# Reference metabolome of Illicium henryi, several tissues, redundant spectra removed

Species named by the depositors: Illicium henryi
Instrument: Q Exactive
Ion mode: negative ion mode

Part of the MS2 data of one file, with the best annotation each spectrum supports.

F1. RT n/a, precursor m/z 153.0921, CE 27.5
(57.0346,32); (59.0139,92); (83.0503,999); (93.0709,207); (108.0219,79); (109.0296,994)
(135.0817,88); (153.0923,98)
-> Main product ions: 109.0296 C6H5O2-, 83.0503 C5H7O-. The ion is C9H13O2-.

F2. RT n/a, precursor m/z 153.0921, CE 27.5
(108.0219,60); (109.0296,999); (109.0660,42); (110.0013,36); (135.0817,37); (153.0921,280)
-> Main product ions: 109.0660 C7H9O-, 109.0296 C6H5O2-. The ion is C9H13O2-.

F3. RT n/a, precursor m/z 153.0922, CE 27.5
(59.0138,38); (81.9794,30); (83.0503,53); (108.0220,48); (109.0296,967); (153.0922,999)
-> The ion is C9H13O2-.

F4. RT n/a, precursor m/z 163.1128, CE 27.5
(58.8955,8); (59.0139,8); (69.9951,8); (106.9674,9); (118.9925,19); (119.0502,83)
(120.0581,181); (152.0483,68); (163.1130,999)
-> Likely formula C11H16O ([M-H]-, ion C11H15O-).
Candidates for C11H16O [M-H]-, with the chance of each: 0.26 2-(1-Methylbutyl)phenol, CCCC(C)c1ccccc1O; 0.04 2-butyl-3-methyl-4-methylidenecyclopent-2-en-1-one, C=C1CC(=O)C(CCCC)=C1C; 0.03 2-butyl-3-methyl-5-methylidenecyclopent-2-en-1-one, C=C1CC(C)=C(CCCC)C1=O; 0.67 something else

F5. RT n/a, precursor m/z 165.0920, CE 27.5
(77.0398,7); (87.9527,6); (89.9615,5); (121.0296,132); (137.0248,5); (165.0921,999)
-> Main product ions: 121.0296 C7H5O2-, 77.0398 C6H5-. The ion is C10H13O2-.

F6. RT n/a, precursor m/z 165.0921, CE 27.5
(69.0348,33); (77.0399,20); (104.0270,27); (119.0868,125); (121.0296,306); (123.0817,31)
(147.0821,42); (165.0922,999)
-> Assigned ions: 147.0821 C10H11O-, 121.0296 C7H5O2-, 119.0868 C9H11-, 69.0348 C4H5O-. The ion is C10H13O2-.

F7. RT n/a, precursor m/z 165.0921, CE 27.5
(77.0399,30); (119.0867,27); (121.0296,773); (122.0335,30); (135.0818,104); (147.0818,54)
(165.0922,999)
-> Fragments: 135.0818 C9H11O-, 121.0296 C7H5O2-. The ion is C10H13O2-.

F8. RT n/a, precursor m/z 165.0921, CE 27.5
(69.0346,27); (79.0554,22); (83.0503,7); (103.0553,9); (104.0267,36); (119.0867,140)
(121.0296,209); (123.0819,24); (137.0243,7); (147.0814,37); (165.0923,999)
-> Assigned ions: 147.0814 C10H11O-, 121.0296 C7H5O2-, 119.0867 C9H11-. The ion is C10H13O2-.

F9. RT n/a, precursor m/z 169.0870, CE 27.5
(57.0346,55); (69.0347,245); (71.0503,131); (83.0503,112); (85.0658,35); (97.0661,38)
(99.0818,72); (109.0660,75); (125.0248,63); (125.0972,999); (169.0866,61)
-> Fragment formulas: 125.0972 C8H13O-, 83.0503 C5H7O-, 71.0503 C4H7O-, 69.0347 C4H5O-. The ion is best explained as C9H13O3-.

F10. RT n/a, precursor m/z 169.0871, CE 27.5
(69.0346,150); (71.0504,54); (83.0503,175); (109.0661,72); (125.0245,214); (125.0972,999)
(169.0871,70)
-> Peaks explained: 125.0972 C8H13O-, 125.0245 C6H5O3-, 83.0503 C5H7O-. The ion is best explained as C9H13O3-.

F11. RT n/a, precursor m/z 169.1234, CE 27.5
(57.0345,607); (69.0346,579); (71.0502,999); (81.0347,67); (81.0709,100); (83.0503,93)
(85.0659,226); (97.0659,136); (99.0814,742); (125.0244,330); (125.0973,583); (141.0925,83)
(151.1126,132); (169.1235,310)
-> Fragments: 125.0973 C8H13O-, 99.0814 C6H11O-, 85.0659 C5H9O-, 71.0502 C4H7O-, 69.0346 C4H5O-, 57.0345 C3H5O-. The ion is C10H17O2-.

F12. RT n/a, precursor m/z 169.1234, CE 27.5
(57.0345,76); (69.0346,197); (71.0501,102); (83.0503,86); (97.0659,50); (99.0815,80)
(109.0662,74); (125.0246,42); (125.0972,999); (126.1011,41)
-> Assigned ions: 125.0972 C8H13O-, 99.0815 C6H11O-, 83.0503 C5H7O-, 71.0501 C4H7O-, 69.0346 C4H5O-, 57.0345 C3H5O-. The ion is C10H17O2-.

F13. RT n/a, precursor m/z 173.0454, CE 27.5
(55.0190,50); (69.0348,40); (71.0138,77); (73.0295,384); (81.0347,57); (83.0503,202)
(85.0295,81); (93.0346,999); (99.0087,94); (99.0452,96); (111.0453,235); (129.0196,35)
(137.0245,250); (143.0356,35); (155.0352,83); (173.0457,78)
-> Assigned ions: 137.0245 C7H5O3-, 111.0453 C6H7O2-, 93.0346 C6H5O-, 73.0295 C3H5O2-. Likely formula C7H10O5 ([M-H]-, ion C7H9O5-).
Candidates for C7H10O5 [M-H]-, with the chance of each: 0.39 shikimic acid, O=C(O)C1=CC(O)C(O)C(O)C1; 0.05 CC1OC(C(=O)O)=CC(O)C1O; 0.56 something else

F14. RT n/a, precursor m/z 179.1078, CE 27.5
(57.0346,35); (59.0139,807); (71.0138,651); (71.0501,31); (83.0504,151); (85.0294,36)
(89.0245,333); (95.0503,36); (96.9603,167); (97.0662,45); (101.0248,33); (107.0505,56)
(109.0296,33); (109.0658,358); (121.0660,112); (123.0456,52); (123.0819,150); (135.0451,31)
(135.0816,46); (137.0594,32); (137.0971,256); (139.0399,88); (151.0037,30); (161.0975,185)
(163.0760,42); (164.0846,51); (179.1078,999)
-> Fragments: 161.0975 C11H13O-, 137.0971 C9H13O-, 109.0658 C7H9O-, 83.0504 C5H7O-, 71.0138 C3H3O2-, 59.0139 C2H3O2-. The ion is C11H15O2-.

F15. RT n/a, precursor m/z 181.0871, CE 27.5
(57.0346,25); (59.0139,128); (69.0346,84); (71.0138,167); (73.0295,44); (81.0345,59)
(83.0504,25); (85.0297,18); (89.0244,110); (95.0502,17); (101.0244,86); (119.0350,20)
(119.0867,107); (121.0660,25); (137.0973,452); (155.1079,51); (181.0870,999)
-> Fragments: 137.0973 C9H13O-, 71.0138 C3H3O2-. The ion is C10H13O3-.

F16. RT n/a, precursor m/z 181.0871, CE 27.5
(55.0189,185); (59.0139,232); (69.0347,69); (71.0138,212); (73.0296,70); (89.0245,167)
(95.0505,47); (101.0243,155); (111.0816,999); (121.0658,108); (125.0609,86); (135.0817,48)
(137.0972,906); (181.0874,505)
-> The ion is C10H13O3-.

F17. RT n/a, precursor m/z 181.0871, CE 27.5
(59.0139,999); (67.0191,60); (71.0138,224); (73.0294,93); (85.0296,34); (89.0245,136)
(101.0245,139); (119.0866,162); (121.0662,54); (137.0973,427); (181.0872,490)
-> Assigned ions: 137.0973 C9H13O-, 59.0139 C2H3O2-. The ion is C10H13O3-.

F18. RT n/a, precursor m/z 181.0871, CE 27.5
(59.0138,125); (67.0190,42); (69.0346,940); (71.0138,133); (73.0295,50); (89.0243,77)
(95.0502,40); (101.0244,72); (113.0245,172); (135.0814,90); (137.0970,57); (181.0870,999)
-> Main product ions: 135.0814 C9H11O-, 113.0245 C5H5O3-, 89.0243 C3H5O3-, 71.0138 C3H3O2-, 69.0346 C4H5O-, 59.0138 C2H3O2-. The ion is C10H13O3-.
